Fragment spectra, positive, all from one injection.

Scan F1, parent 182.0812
x=91.0542 | abundance=8 | assignment=C7H7+ loss of C2H5NO3 / x=95.0492 | abundance=3 | assignment=C6H7O+ loss of C3H5NO2 / x=113.9637 | abundance=6 / x=119.0491 | abundance=23 | assignment=C8H7O+ loss of CH5NO2 / x=123.0440 | abundance=38 | assignment=C7H7O2+ loss of C2H5NO / x=131.9742 | abundance=3 / x=136.0757 | abundance=100 | assignment=C8H10NO+ loss of CH2O2 / x=137.0793 | abundance=4 / x=147.0440 | abundance=19 | assignment=C9H7O2+ loss of H2O + NH3 / x=165.0547 | abundance=39 | assignment=C9H9O3+ loss of NH3 / x=182.0811 | abundance=10 | assignment=C9H12NO3+ precursor
-> [M+H]+, C9H11NO3, NC(Cc1ccc(O)cc1)C(=O)O, Tyrosine [level 2] Isomers are not excluded. Class: Carboxylic acids and derivatives. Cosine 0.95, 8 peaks. Eluted at 19 s.

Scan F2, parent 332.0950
x=70.0654 | abundance=28 / x=110.0714 | abundance=27 / x=116.0706 | abundance=16 / x=118.0864 | abundance=11 / x=129.1021 | abundance=8 / x=130.0497 | abundance=7 / x=143.0315 | abundance=11 | assignment=C4H8NaO4+ loss of C7H11NO5 / x=147.0760 | abundance=7 / x=172.9522 | abundance=7 / x=176.0321 | abundance=8 / x=210.0744 | abundance=8 | assignment=C8H13NNaO4+ loss of C3H6O5 / x=211.0578 | abundance=9 | assignment=C8H12NaO5+ loss of C3H7NO4 / x=226.0687 | abundance=12 | assignment=C8H13NNaO5+ loss of C3H6O4 / x=234.0728 | abundance=7 / x=272.0738 | abundance=14 | assignment=C9H15NNaO7+ loss of C2H4O2 / x=296.0743 | abundance=15 / x=314.0842 | abundance=100 | assignment=C11H17NNaO8+ loss of H2O / x=332.0945 | abundance=76 | assignment=C11H19NNaO9+ precursor
-> Level 3: C11H19NO9 | [M+Na]+ | N-acetylneuraminate or isomer | CC(O)=NC1C(O)CC(O)(C(=O)O)OC1C(O)C(O)CO. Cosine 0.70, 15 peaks. Eluted at 19 s.

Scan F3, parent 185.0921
x=65.0607 | abundance=4 / x=70.0654 | abundance=100 | assignment=C4H8N+ loss of C4H5NO3 / x=71.0687 | abundance=4 / x=112.0869 | abundance=20 / x=116.0706 | abundance=28 | assignment=C5H10NO2+ loss of C3H3NO / x=121.0760 | abundance=5 | assignment=C7H9N2+ loss of CH2O2 + H2O / x=124.0869 | abundance=4 / x=125.0710 | abundance=5 | assignment=C6H9N2O+ loss of C2H4O2 / x=128.0706 | abundance=4 / x=139.0866 | abundance=5 | assignment=C7H11N2O+ loss of CH2O2 / x=149.0709 | abundance=15 | assignment=C8H9N2O+ loss of 2 H2O / x=151.1229 | abundance=3 / x=167.0815 | abundance=11 | assignment=C8H11N2O2+ loss of H2O / x=167.1179 | abundance=4 / x=185.0919 | abundance=21 | assignment=C8H13N2O3+ precursor
-> Ion formula C8H13N2O3+; adduct and structure open. Eluted at 20 s.

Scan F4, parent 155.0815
x=95.0604 | abundance=40 | assignment=C5H7N2+ loss of C2H4O2 / x=109.0760 | abundance=7 | assignment=C6H9N2+ loss of CH2O2 / x=110.0713 | abundance=34 / x=137.0709 | abundance=100 | assignment=C7H9N2O+ loss of H2O / x=138.0747 | abundance=4 / x=155.0815 | abundance=47 | assignment=C7H11N2O2+ precursor
-> Ion C7H11N2O2+, likely [M+H]+ of C7H10N2O2; structure open. Eluted at 20 s.
Structure candidates for C7H10N2O2 [M+H]+, most likely first: 3-(1-methylimidazol-4-yl)propanoic acid, Cn1cnc(CCC(=O)O)c1: 0.13; something else: 0.87

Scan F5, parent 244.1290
x=70.0654 | abundance=100 | assignment=C4H8N+ loss of C6H10N2O4 / x=83.0605 | abundance=28 | assignment=C4H7N2+ loss of C6H11NO4 / x=84.0445 | abundance=44 | assignment=C4H6NO+ loss of C6H12N2O3 / x=84.0808 | abundance=51 | assignment=C5H10N+ loss of C5H8N2O4 / x=101.0709 | abundance=5 | assignment=C4H9N2O+ loss of C6H9NO3 / x=101.1074 | abundance=6 | assignment=C5H13N2+ loss of C5H5NO4 / x=112.0505 | abundance=41 | assignment=C4H6N3O+ loss of C6H12O3 / x=116.0706 | abundance=78 | assignment=C5H10NO2+ loss of C5H8N2O2 / x=125.0233 | abundance=8 | assignment=C6H5O3+ loss of C4H13N3O / x=129.0657 | abundance=13 | assignment=C5H9N2O2+ loss of C5H9NO2 / x=129.1022 | abundance=12 | assignment=C6H13N2O+ loss of C4H5NO3 / x=130.0499 | abundance=16 | assignment=C5H8NO3+ loss of C5H10N2O / x=147.0764 | abundance=36 | assignment=C5H11N2O3+ loss of C5H7NO / x=181.0972 | abundance=13 | assignment=C9H13N2O2+ loss of CH5NO2 / x=209.0922 | abundance=12 | assignment=C10H13N2O3+ loss of H2O + NH3 / x=226.1192 | abundance=84 | assignment=C10H16N3O3+ loss of H2O / x=227.1027 | abundance=68 | assignment=C10H15N2O4+ loss of NH3 / x=244.1291 | abundance=24 | assignment=C10H18N3O4+ precursor
-> Ion formula C10H18N3O4+; adduct and structure open. Likely class: Carboxylic acids and derivatives. Eluted at 20 s.

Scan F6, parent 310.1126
x=60.0448 | abundance=7 | assignment=C2H6NO+ / x=70.0654 | abundance=8 | assignment=C4H8N+ / x=84.0445 | abundance=15 | assignment=C4H6NO+ / x=101.0598 | abundance=8 | assignment=C5H9O2+ / x=112.0394 | abundance=8 | assignment=C5H6NO2+ loss of C6H14O7 / x=121.0284 | abundance=29 | assignment=C7H5O2+ loss of C4H15NO7 / x=130.0499 | abundance=51 | assignment=C5H8NO3+ loss of C6H12O6 / x=136.0757 | abundance=100 | assignment=C8H10NO+ loss of C3H10O8 / x=142.9482 | abundance=9 / x=147.0444 | abundance=8 | assignment=C9H7O2+ loss of C2H13NO7 / x=147.0764 | abundance=67 / x=151.0391 | abundance=8 | assignment=C8H7O3+ loss of C3H13NO6 / x=167.0339 | abundance=24 | assignment=C8H7O4+ loss of C3H13NO5 / x=179.0338 | abundance=9 | assignment=C9H7O4+ loss of C2H13NO5 / x=196.0606 | abundance=7 | assignment=C9H10NO4+ loss of C2H10O5 / x=197.0445 | abundance=17 | assignment=C9H9O5+ loss of C2H11NO4 / x=232.0818 | abundance=7 | assignment=C9H14NO6+ loss of C2H6O3 / x=274.0918 | abundance=25 | assignment=C11H16NO7+ loss of 2 H2O
-> Ion C11H20NO9+, likely [M+H]+ of C11H19NO9; structure open. Eluted at 20 s.
Structure candidates for C11H19NO9 [M+H]+, most likely first: N-acetylneuraminate, CC(=O)NC1C(O)CC(O)(C(=O)O)OC1C(O)C(O)CO: 0.22; Aceneuramic acid, CC(=O)NC(C(O)CC(=O)C(=O)O)C(O)C(O)C(O)CO: 0.15; CC(=O)NC(C(O)C(O)CO)C1OC(O)(C(=O)O)CC1O: 0.07; CC(=O)NC1C(O)CC(O)(C(=O)O)OC(C(O)CO)C1O: 0.06; 3-acetamido-4,6,7,8,9-pentahydroxy-2-oxononanoic acid, CC(=O)NC(C(=O)C(=O)O)C(O)CC(O)C(O)C(O)CO: 0.04; something else: 0.46

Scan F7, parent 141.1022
x=72.9373 | abundance=7 / x=82.0653 | abundance=7 | assignment=C5H8N+ loss of C2H5NO / x=90.9476 | abundance=4 / x=95.0603 | abundance=9 | assignment=C5H7N2+ loss of C2H6O / x=97.0283 | abundance=4 / x=97.0760 | abundance=5 | assignment=C5H9N2+ loss of C2H4O / x=98.9843 | abundance=5 / x=108.0443 | abundance=4 / x=112.0393 | abundance=17 / x=112.0869 | abundance=4 / x=113.9637 | abundance=15 / x=122.0431 | abundance=4 / x=122.0600 | abundance=11 / x=123.0553 | abundance=17 / x=123.0916 | abundance=76 | assignment=C7H11N2+ loss of H2O / x=124.0393 | abundance=11 / x=131.9742 | abundance=8 / x=141.1022 | abundance=100 | assignment=C7H13N2O+ precursor
-> Ion formula C7H13N2O+; adduct and structure open. Eluted at 20 s.

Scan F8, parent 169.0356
x=55.0295 | abundance=1 / x=70.0402 | abundance=1 / x=96.0444 | abundance=1 / x=98.0350 | abundance=3 | assignment=C3H4N3O+ loss of C2HNO2 / x=99.0190 | abundance=2 | assignment=C3H3N2O2+ loss of C2H2N2O / x=108.0445 | abundance=1 / x=109.0761 | abundance=1 / x=123.0916 | abundance=2 / x=126.0298 | abundance=19 | assignment=C4H4N3O2+ loss of HNCO / x=126.0547 | abundance=1 / x=141.0407 | abundance=21 | assignment=C4H5N4O2+ loss of CO / x=144.0403 | abundance=1 / x=150.0549 | abundance=2 / x=151.0866 | abundance=6 / x=152.0091 | abundance=7 / x=169.0357 | abundance=100 | assignment=C5H5N4O3+ precursor
-> Putatively Uric acid (C5H4N4O3, [M+H]+): O=c1[nH]c(=O)c2[nH]c(=O)[nH]c2[nH]1 Regioisomers cannot be ruled out by MS2. Belongs to Imidazopyrimidines. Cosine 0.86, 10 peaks. Eluted at 21 s.

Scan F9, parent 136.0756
x=91.0542 | abundance=100 | assignment=C7H7+ loss of CH3NO / x=92.0576 | abundance=4 / x=118.0651 | abundance=4 / x=119.0491 | abundance=58 | assignment=C8H7O+ loss of NH3 / x=136.0757 | abundance=70 | assignment=C8H10NO+ precursor
-> Ion formula C8H10NO+; adduct and structure open. Possibly formed in the source. Eluted at 21 s.

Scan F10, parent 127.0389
x=53.0391 | abundance=1 | assignment=C4H5+ loss of C2H2O3 / x=55.0183 | abundance=2 | assignment=C3H3O+ loss of C3H4O2 / x=56.9652 | abundance=1 / x=57.0339 | abundance=1 | assignment=C3H5O+ loss of C3H2O2 / x=70.0654 | abundance=1 / x=71.0130 | abundance=1 | assignment=C3H3O2+ loss of C3H4O / x=71.0494 | abundance=2 | assignment=C4H7O+ loss of C2O2 / x=81.0336 | abundance=16 | assignment=C5H5O+ loss of CH2O2 / x=83.0128 | abundance=4 | assignment=C4H3O2+ loss of C2H4O / x=84.9597 | abundance=5 / x=85.0285 | abundance=1 | assignment=C4H5O2+ loss of C2H2O / x=99.0440 | abundance=1 | assignment=C5H7O2+ loss of CO / x=102.9702 | abundance=1 / x=108.0443 | abundance=3 / x=109.0283 | abundance=2 | assignment=C6H5O2+ loss of H2O / x=109.0760 | abundance=1 / x=110.0238 | abundance=1 / x=127.0389 | abundance=100 | assignment=C6H7O3+ precursor
-> Ion formula C6H7O3+; adduct and structure open. Eluted at 22 s.

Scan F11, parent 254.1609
x=70.0654 | abundance=19 | assignment=C4H8N+ loss of C7H12N4O2 / x=97.0760 | abundance=5 | assignment=C5H9N2+ loss of C6H11N3O2 / x=112.0870 | abundance=6 | assignment=C5H10N3+ loss of C6H10N2O2 / x=120.0809 | abundance=7 | assignment=C8H10N+ loss of C3H10N4O2 / x=124.0870 | abundance=10 | assignment=C6H10N3+ loss of C5H10N2O2 / x=125.0710 | abundance=4 / x=140.0819 | abundance=7 | assignment=C6H10N3O+ loss of C5H10N2O / x=141.1135 | abundance=4 | assignment=C6H13N4+ loss of C5H7NO2 / x=151.1231 | abundance=12 | assignment=C9H15N2+ loss of C2H5N3O2 / x=157.1086 | abundance=8 | assignment=C6H13N4O+ loss of C5H7NO / x=166.1337 | abundance=3 / x=167.1180 | abundance=12 | assignment=C9H15N2O+ loss of C2H5N3O / x=193.1449 | abundance=8 | assignment=C10H17N4+ loss of CH3NO2 / x=194.1289 | abundance=29 | assignment=C10H16N3O+ loss of CH4N2O / x=195.1129 | abundance=100 | assignment=C10H15N2O2+ loss of CH5N3 / x=196.1163 | abundance=5 / x=237.1347 | abundance=12 | assignment=C11H17N4O2+ loss of NH3 / x=254.1611 | abundance=93 | assignment=C11H20N5O2+ precursor
-> Ion C11H20N5O2+, likely [M+H]+ of C11H19N5O2; structure open. Likely class: Carboxylic acids and derivatives. Eluted at 24 s.
Structure candidates for C11H19N5O2 [M+H]+, most likely first: Verpacamide A, NC(N)=NCCCC1NC(=O)C2CCCN2C1=O: 0.26; something else: 0.74

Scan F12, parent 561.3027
x=70.0654 | abundance=100 | assignment=C4H8N+ / x=71.0686 | abundance=3 / x=98.0600 | abundance=58 | assignment=C5H8NO+ / x=101.0710 | abundance=4 | assignment=C4H9N2O+ / x=126.0548 | abundance=77 | assignment=C6H8NO2+ / x=129.1019 | abundance=4 / x=167.1179 | abundance=17 | assignment=C9H15N2O+ / x=173.0920 | abundance=76 | assignment=C7H13N2O3+ / x=195.1127 | abundance=41 | assignment=C10H15N2O2+ / x=208.1077 | abundance=4 / x=244.1285 | abundance=6 | assignment=C10H18N3O4+ / x=270.1444 | abundance=89 | assignment=C12H20N3O4+ / x=271.1480 | abundance=5 / x=337.1489 | abundance=4 / x=367.1976 | abundance=81 | assignment=C17H27N4O5+ loss of C10H14N2O2 / x=368.2005 | abundance=7 / x=464.2502 | abundance=16 | assignment=C22H34N5O6+ loss of C5H7NO / x=561.3036 | abundance=26 | assignment=C27H41N6O7+ precursor
-> Ion C27H41N6O7+, likely [M+H]+ of C27H40N6O7; structure open. Likely class: Polypeptides. Eluted at 36 s.
Structure candidates for C27H40N6O7 [M+H]+, most likely first: O=C(O)CNC(=O)C1CCCN1C(=O)C1CCCN1C(=O)C1CCCN1C(=O)C1CCCN1C(=O)C1CCCN1 (in silico): 0.20; O=C(O)C1CCCN1C(=O)CNC(=O)C1CCCN1C(=O)C1CCCN1C(=O)C1CCCN1C(=O)C1CCCN1 (in silico): 0.03; something else: 0.77

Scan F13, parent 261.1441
x=70.0654 | abundance=35 | assignment=C4H8N+ loss of C7H13NO5 / x=84.0444 | abundance=77 | assignment=C4H6NO+ loss of C7H15NO4 / x=86.0964 | abundance=95 | assignment=C5H12N+ loss of C6H9NO5 / x=102.0549 | abundance=17 | assignment=C4H8NO2+ loss of C7H13NO3 / x=123.0443 | abundance=5 | assignment=C7H7O2+ loss of C4H14N2O3 / x=127.0868 | abundance=5 | assignment=C6H11N2O+ loss of C5H10O4 / x=129.0657 | abundance=8 | assignment=C5H9N2O2+ loss of C6H12O3 / x=132.1018 | abundance=87 | assignment=C6H14NO2+ loss of C5H7NO3 / x=141.0652 | abundance=10 | assignment=C6H9N2O2+ loss of C5H12O3 / x=155.0813 | abundance=9 | assignment=C7H11N2O2+ loss of C4H10O3 / x=197.1283 | abundance=100 | assignment=C10H17N2O2+ loss of CH2O2 + H2O / x=198.1313 | abundance=6 / x=225.1234 | abundance=9 | assignment=C11H17N2O3+ loss of 2 H2O / x=243.1337 | abundance=65 | assignment=C11H19N2O4+ loss of H2O
-> Ion C11H21N2O5+, likely [M+H]+ of C11H20N2O5; structure open. Likely class: Carboxylic acids and derivatives. Eluted at 37 s.
Structure candidates for C11H20N2O5 [M+H]+, most likely first: glutamylisoleucine, CCC(C)C(NC(=O)C(N)CCC(=O)O)C(=O)O: 0.43; Glu-Leu, CC(C)CC(NC(=O)C(N)CCC(=O)O)C(=O)O: 0.03; gamma-Glu-Ile, CCC(C)C(NC(=O)CCC(N)C(=O)O)C(=O)O: 0.03; something else: 0.51

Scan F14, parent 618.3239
x=70.0654 | abundance=80 | assignment=C4H8N+ / x=98.0599 | abundance=26 | assignment=C5H8NO+ / x=126.0549 | abundance=38 | assignment=C6H8NO2+ / x=127.0865 | abundance=60 | assignment=C6H11N2O+ / x=155.0815 | abundance=100 | assignment=C7H11N2O2+ / x=167.1177 | abundance=15 | assignment=C9H15N2O+ / x=173.0920 | abundance=56 | assignment=C7H13N2O3+ / x=195.1127 | abundance=32 | assignment=C10H15N2O2+ / x=224.1394 | abundance=9 | assignment=C11H18N3O2+ / x=252.1339 | abundance=35 | assignment=C12H18N3O3+ / x=270.1444 | abundance=73 | assignment=C12H20N3O4+ / x=271.1475 | abundance=5 / x=349.1872 | abundance=31 / x=367.1978 | abundance=43 | assignment=C17H27N4O5+ / x=368.2006 | abundance=5 / x=464.2502 | abundance=63 | assignment=C22H34N5O6+ loss of C7H10N2O2 / x=465.2520 | abundance=7 / x=618.3218 | abundance=8 | assignment=C29H44N7O8+ precursor
-> Ion C29H44N7O8+, likely [M+H]+ of C29H43N7O8; structure open. Eluted at 40 s.
Structure candidates for C29H43N7O8 [M+H]+, most likely first: NCC(=O)N1CCCC1C(=O)N1CCCC1C(=O)N1CCCC1C(=O)N1CCCC1C(=O)N1CCCC1C(=O)NCC(=O)O (in silico): 0.17; something else: 0.83

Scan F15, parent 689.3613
x=70.0654 | abundance=89 | assignment=C4H8N+ / x=98.0600 | abundance=33 | assignment=C5H8NO+ / x=126.0550 | abundance=44 | assignment=C6H8NO2+ / x=127.0865 | abundance=72 | assignment=C6H11N2O+ / x=147.0763 | abundance=20 | assignment=C5H11N2O3+ / x=155.0815 | abundance=100 | assignment=C7H11N2O2+ / x=167.1181 | abundance=14 | assignment=C9H15N2O+ / x=195.1127 | abundance=30 | assignment=C10H15N2O2+ / x=224.1399 | abundance=6 | assignment=C11H18N3O2+ / x=244.1292 | abundance=65 | assignment=C10H18N3O4+ / x=252.1341 | abundance=33 | assignment=C12H18N3O3+ / x=341.1821 | abundance=78 / x=342.1853 | abundance=7 / x=349.1865 | abundance=33 / x=438.2346 | abundance=37 | assignment=C20H32N5O6+ / x=535.2867 | abundance=52 | assignment=C25H39N6O7+ loss of C7H10N2O2 / x=536.2904 | abundance=8 / x=689.3597 | abundance=8 | assignment=C32H49N8O9+ precursor
-> Ion C32H49N8O9+, likely [M+H]+ of C32H48N8O9; structure open. Likely class: Polypeptides. Eluted at 40 s.
Structure candidates for C32H48N8O9 [M+H]+, most likely first: NCC(=O)N1CCCC1C(=O)N1CCCC1C(=O)N1CCCC1C(=O)N1CCCC1C(=O)N1CCCC1C(=O)NC(CCC(N)=O)C(=O)O (in silico): 0.22; something else: 0.78

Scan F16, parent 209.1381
x=59.0496 | abundance=26 | assignment=C3H7O+ loss of C6H14O4 / x=89.0597 | abundance=100 | assignment=C4H9O2+ loss of C5H12O3 / x=103.0753 | abundance=8 | assignment=C5H11O2+ loss of C4H10O3 / x=107.0703 | abundance=6 | assignment=C4H11O3+ loss of C5H10O2 / x=133.0858 | abundance=23 | assignment=C6H13O3+ loss of C3H8O2 / x=151.0965 | abundance=17 | assignment=C6H15O4+ loss of C3H6O
-> Ion formula C9H21O5+; adduct and structure open. Likely class: Organooxygen compounds. Eluted at 48 s.

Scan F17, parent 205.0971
x=118.0651 | abundance=8 | assignment=C8H8N+ loss of C3H5NO2 / x=132.0807 | abundance=5 | assignment=C9H10N+ loss of C2H3NO2 / x=144.0807 | abundance=13 | assignment=C10H10N+ loss of CH3NO2 / x=146.0600 | abundance=80 | assignment=C9H8NO+ loss of C2H5NO / x=159.0916 | abundance=8 | assignment=C10H11N2+ loss of CH2O2 / x=170.0598 | abundance=4 | assignment=C11H8NO+ loss of H2O + NH3 / x=188.0705 | abundance=100 | assignment=C11H10NO2+ loss of NH3 / x=189.0738 | abundance=6
-> [M+H]+, C11H12N2O2, NC(Cc1c[nH]c2ccccc12)C(=O)O, Tryptophan [level 2] Could also be O=C(O)CNCc1c[nH]c2ccccc12. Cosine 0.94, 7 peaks. Eluted at 49 s.

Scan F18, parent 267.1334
x=56.0499 | abundance=10 | assignment=C3H6N+ / x=58.0656 | abundance=4 | assignment=C3H8N+ / x=74.0602 | abundance=100 | assignment=C3H8NO+ loss of C10H11NO3 / x=120.0807 | abundance=38 | assignment=C8H10N+ phenylalanine immonium / x=166.0862 | abundance=55 | assignment=C9H12NO2+ loss of C4H7NO2 / x=221.1286 | abundance=9 | assignment=C12H17N2O2+ loss of CH2O2 / x=249.1232 | abundance=4 | assignment=C13H17N2O3+ loss of H2O / x=267.1335 | abundance=11 | assignment=C13H19N2O4+ precursor
-> [M+H]+, C13H18N2O4, CC(O)C(N)C(=O)NC(Cc1ccccc1)C(=O)O, H-Thr-Phe-OH [level 2]. Eluted at 50 s.

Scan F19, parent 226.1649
x=59.0496 | abundance=27 | assignment=C3H7O+ loss of C6H17NO4 / x=89.0597 | abundance=100 | assignment=C4H9O2+ loss of C5H15NO3 / x=103.0752 | abundance=21 | assignment=C5H11O2+ loss of C4H13NO3 / x=107.0702 | abundance=8 | assignment=C4H11O3+ loss of C5H13NO2 / x=133.0858 | abundance=55 | assignment=C6H13O3+ loss of C3H11NO2 / x=147.1020 | abundance=6 | assignment=C7H15O3+ loss of C2H9NO2 / x=151.0968 | abundance=14 | assignment=C6H15O4+ loss of C3H9NO / x=191.1275 | abundance=4 / x=209.1385 | abundance=30 | assignment=C9H21O5+ loss of NH3
-> Ion C9H24NO5+, likely [M+NH4]+ of C9H20O5; structure open. Eluted at 51 s.
Structure candidates for C9H20O5 [M+NH4]+, most likely first: COCCOCCOCCOCCO: 0.45; 3-[2-[2-(2-hydroxyethoxy)ethoxy]ethoxy]propan-1-ol, OCCCOCCOCCOCCO (in silico): 0.05; 1-[2-[2-(2-hydroxyethoxy)ethoxy]ethoxy]propan-2-ol, CC(O)COCCOCCOCCO (in silico): 0.03; something else: 0.47

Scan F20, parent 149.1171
x=57.0339 | abundance=4 | assignment=C3H5O+ loss of C4H12O2 / x=59.0496 | abundance=100 | assignment=C3H7O+ loss of C4H10O2 / x=71.9296 | abundance=6 / x=73.0650 | abundance=92 | assignment=C4H9O+ loss of C3H8O2 / x=89.9398 | abundance=12 / x=97.0076 | abundance=5 / x=99.0033 | abundance=17 / x=105.0336 | abundance=14 / x=107.9503 | abundance=18 / x=122.0191 | abundance=57 / x=125.9609 | abundance=30 / x=130.9663 | abundance=21 / x=132.0036 | abundance=11
-> Ion C7H17O3+, likely [M+H]+ of C7H16O3; structure open. Likely class: Organooxygen compounds. Eluted at 79 s.

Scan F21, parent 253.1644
x=59.0495 | abundance=5 | assignment=C3H7O+ loss of C8H18O5 / x=70.0653 | abundance=7 / x=89.0596 | abundance=100 | assignment=C4H9O2+ loss of C7H16O4 / x=107.0701 | abundance=8 | assignment=C4H11O3+ loss of C7H14O3 / x=133.0854 | abundance=30 | assignment=C6H13O3+ loss of C5H12O3 / x=195.1227 | abundance=21 | assignment=C8H19O5+ loss of C3H6O
-> Ion C11H25O6+, likely [M+H]+ of C11H24O6; structure open. Likely class: Organooxygen compounds. Eluted at 86 s.
Structure candidates for C11H24O6 [M+H]+, most likely first: CC(CO)OCCOCCOCCOCCO (in silico): 0.11; something else: 0.89

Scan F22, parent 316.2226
x=86.0964 | abundance=100 | assignment=C5H12N+ / x=87.0441 | abundance=4 | assignment=C4H7O2+ / x=199.1803 | abundance=45 | assignment=C11H23N2O+ loss of C4H7NO3 / x=203.1391 | abundance=6 | assignment=C9H19N2O3+ loss of C6H11NO / x=227.1752 | abundance=12 | assignment=C12H23N2O2+ loss of C3H7NO2
-> Ion C15H30N3O4+, likely [M+H]+ of C15H29N3O4; structure open. Likely class: Polypeptides. Eluted at 90 s.
Structure candidates for C15H29N3O4 [M+H]+, most likely first: Ile-Ile-Ala, CCC(C)C(N)C(=O)NC(C(=O)NC(C)C(=O)O)C(C)CC: 0.09; Leu-Leu-Ala, CC(C)CC(N)C(=O)NC(CC(C)C)C(=O)NC(C)C(=O)O: 0.06; Ile-Leu-Ala, CCC(C)C(N)C(=O)NC(CC(C)C)C(=O)NC(C)C(=O)O: 0.06; Leu-Ile-Ala, CCC(C)C(NC(=O)C(N)CC(C)C)C(=O)NC(C)C(=O)O: 0.05; something else: 0.74

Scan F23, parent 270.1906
x=59.0495 | abundance=12 | assignment=C3H7O+ / x=70.0654 | abundance=3 / x=87.0441 | abundance=3 / x=89.0597 | abundance=100 | assignment=C4H9O2+ loss of C7H19NO4 / x=103.0753 | abundance=7 | assignment=C5H11O2+ loss of C6H17NO4 / x=107.0702 | abundance=6 | assignment=C4H11O3+ loss of C7H17NO3 / x=133.0859 | abundance=32 | assignment=C6H13O3+ loss of C5H15NO3 / x=147.1008 | abundance=6 | assignment=C7H15O3+ loss of C4H13NO3 / x=151.0965 | abundance=12 | assignment=C6H15O4+ loss of C5H13NO2 / x=177.1123 | abundance=15 | assignment=C8H17O4+ loss of C3H11NO2 / x=195.1226 | abundance=27 | assignment=C8H19O5+ loss of C3H9NO / x=253.1642 | abundance=29 | assignment=C11H25O6+ loss of NH3
-> Ion C11H28NO6+, likely [M+NH4]+ of C11H24O6; structure open. Likely class: Organooxygen compounds. Eluted at 91 s.
Structure candidates for C11H24O6 [M+NH4]+, most likely first: CC(CO)OCCOCCOCCOCCO (in silico): 0.10; CC(O)COCCOCCOCCOCCO: 0.10; 2,5,8,11,14-Pentaoxahexadecan-16-ol, COCCOCCOCCOCCOCCO: 0.07; something else: 0.73

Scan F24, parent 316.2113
x=62.0603 | abundance=4 | assignment=C2H8NO+ / x=81.0700 | abundance=7 | assignment=C6H9+ / x=86.0963 | abundance=4 | assignment=C5H12N+ / x=87.0439 | abundance=4 / x=102.0914 | abundance=100 | assignment=C5H12NO+ / x=115.0389 | abundance=4 / x=123.1168 | abundance=23 | assignment=C9H15+ loss of C7H15NO5 / x=128.1067 | abundance=4 | assignment=C7H14NO+ loss of C9H16O4 / x=149.0596 | abundance=4 | assignment=C9H9O2+ loss of C7H21NO3 / x=316.2113 | abundance=46 | assignment=C16H30NO5+ precursor
-> Ion C16H30NO5+, likely [M+H]+ of C16H29NO5; structure open. Likely class: Fatty Acyls. Eluted at 113 s.
Structure candidates for C16H29NO5 [M+H]+, most likely first: COC(=O)CCC(=O)OCCN1C(C)(C)CC(O)CC1(C)C: 0.11; CC1(C)CC(OC(=O)CCCC(=O)O)CC(C)(C)N1CCO (in silico): 0.03; COC(=O)CCC(=O)OC1CC(C)(C)N(CCO)C(C)(C)C1 (in silico): 0.03; something else: 0.83

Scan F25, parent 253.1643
x=59.0495 | abundance=100 | assignment=C3H7O+ loss of C8H18O5 / x=70.0653 | abundance=16 / x=71.0865 | abundance=4 / x=89.0596 | abundance=97 | assignment=C4H9O2+ loss of C7H16O4 / x=102.8497 | abundance=3 / x=103.0753 | abundance=100 | assignment=C5H11O2+ loss of C6H14O4 / x=110.0716 | abundance=8 / x=133.0859 | abundance=44 | assignment=C6H13O3+ loss of C5H12O3 / x=147.1013 | abundance=27 | assignment=C7H15O3+ loss of C4H10O3 / x=195.1132 | abundance=4 / x=209.1377 | abundance=5 / x=253.1645 | abundance=5 | assignment=C11H25O6+ precursor
-> Level 2: 2,5,8,11,14-Pentaoxahexadecan-16-ol | C11H24O6 | [M+H]+ | COCCOCCOCCOCCOCCO. Belongs to Organic oxygen compounds > Organooxygen compounds. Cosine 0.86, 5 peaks. Eluted at 121 s.

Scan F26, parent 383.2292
x=70.0654 | abundance=82 | assignment=C4H8N+ / x=110.0712 | abundance=3 / x=127.0865 | abundance=100 | assignment=C6H11N2O+ / x=128.0900 | abundance=4 / x=155.0815 | abundance=59 | assignment=C7H11N2O2+ / x=229.1546 | abundance=17 | assignment=C11H21N2O3+ loss of C7H10N2O2 / x=252.1340 | abundance=5 | assignment=C12H18N3O3+ loss of C6H13NO2 / x=383.2298 | abundance=6 | assignment=C18H31N4O5+ precursor
-> Ion C18H31N4O5+, likely [M+H]+ of C18H30N4O5; structure open. Likely class: Polypeptides. Eluted at 123 s.
Structure candidates for C18H30N4O5 [M+H]+, most likely first: CC(C)CC(NC(=O)C1CCCN1C(=O)C1CCCN1C(=O)CN)C(=O)O (in silico): 0.10; CCC(C)C(NC(=O)C1CCCN1C(=O)C1CCCN1C(=O)CN)C(=O)O (in silico): 0.06; something else: 0.84

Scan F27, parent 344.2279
x=70.0654 | abundance=10 / x=89.0597 | abundance=100 | assignment=C4H9O2+ / x=133.0858 | abundance=65 | assignment=C6H13O3+ / x=177.1120 | abundance=16 | assignment=C8H17O4+ loss of C6H17NO4 / x=327.2008 | abundance=27 | assignment=C14H31O8+ loss of NH3
-> C14H30O8, seen as [M+NH4]+; assigned to heptaethylene glycol, OCCOCCOCCOCCOCCOCCOCCO. Likely class: Organooxygen compounds. Eluted at 131 s.
Structure candidates for C14H30O8 [M+NH4]+, most likely first: heptaethylene glycol, OCCOCCOCCOCCOCCOCCOCCO: 0.96; something else: 0.04

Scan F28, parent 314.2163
x=59.0495 | abundance=8 | assignment=C3H7O+ / x=87.0440 | abundance=5 | assignment=C4H7O2+ / x=89.0597 | abundance=100 | assignment=C4H9O2+ / x=103.0752 | abundance=4 | assignment=C5H11O2+ / x=107.0702 | abundance=3 / x=133.0858 | abundance=64 | assignment=C6H13O3+ loss of C7H19NO4 / x=147.1015 | abundance=6 | assignment=C7H15O3+ loss of C6H17NO4 / x=177.1120 | abundance=12 / x=191.1277 | abundance=5 / x=195.1226 | abundance=7 | assignment=C8H19O5+ loss of C5H13NO2 / x=297.1899 | abundance=22 | assignment=C13H29O7+ loss of NH3
-> Ion C13H32NO7+, likely [M+NH4]+ of C13H28O7; structure open. Eluted at 136 s.
Structure candidates for C13H28O7 [M+NH4]+, most likely first: hexaethylene glycol monomethyl ether, COCCOCCOCCOCCOCCOCCO: 0.30; OCCCOCCOCCOCCOCCOCCO: 0.25; CC(O)COCCOCCOCCOCCOCCO: 0.07; something else: 0.38

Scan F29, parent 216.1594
x=70.0656 | abundance=9 | assignment=C4H8N+ loss of C7H14O3 / x=74.0624 | abundance=6 / x=84.0443 | abundance=8 | assignment=C4H6NO+ loss of C7H16O2 / x=95.0853 | abundance=8 | assignment=C7H11+ loss of C4H11NO3 / x=99.0438 | abundance=7 | assignment=C5H7O2+ loss of C6H15NO / x=99.8671 | abundance=5 / x=115.0866 | abundance=7 / x=121.1015 | abundance=7 | assignment=C9H13+ loss of C2H9NO3 / x=125.0967 | abundance=8 | assignment=C8H13O+ loss of C3H9NO2 / x=135.1166 | abundance=10 | assignment=C10H15+ loss of CH7NO3 / x=152.1429 | abundance=6 | assignment=C10H18N+ loss of CH2O2 + H2O / x=162.1288 | abundance=6 / x=180.1384 | abundance=47 | assignment=C11H18NO+ loss of 2 H2O / x=195.0151 | abundance=6 / x=198.1487 | abundance=100 | assignment=C11H20NO2+ loss of H2O / x=216.1595 | abundance=64 | assignment=C11H22NO3+ precursor
-> Ion C11H22NO3+, likely [M+H]+ of C11H21NO3; structure open. Eluted at 137 s.

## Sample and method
Organism: Homo sapiens
Instrument: Q Exactive
Study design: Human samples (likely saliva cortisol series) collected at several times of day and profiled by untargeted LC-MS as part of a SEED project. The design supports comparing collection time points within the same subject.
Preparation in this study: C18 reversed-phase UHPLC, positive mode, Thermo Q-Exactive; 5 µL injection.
This injection: method: C18 reversed-phase, positive mode, Q Exactive; time: 19:00
Project: SEED - - part 1 Jan 2018
Tags: SEED, Human
Repository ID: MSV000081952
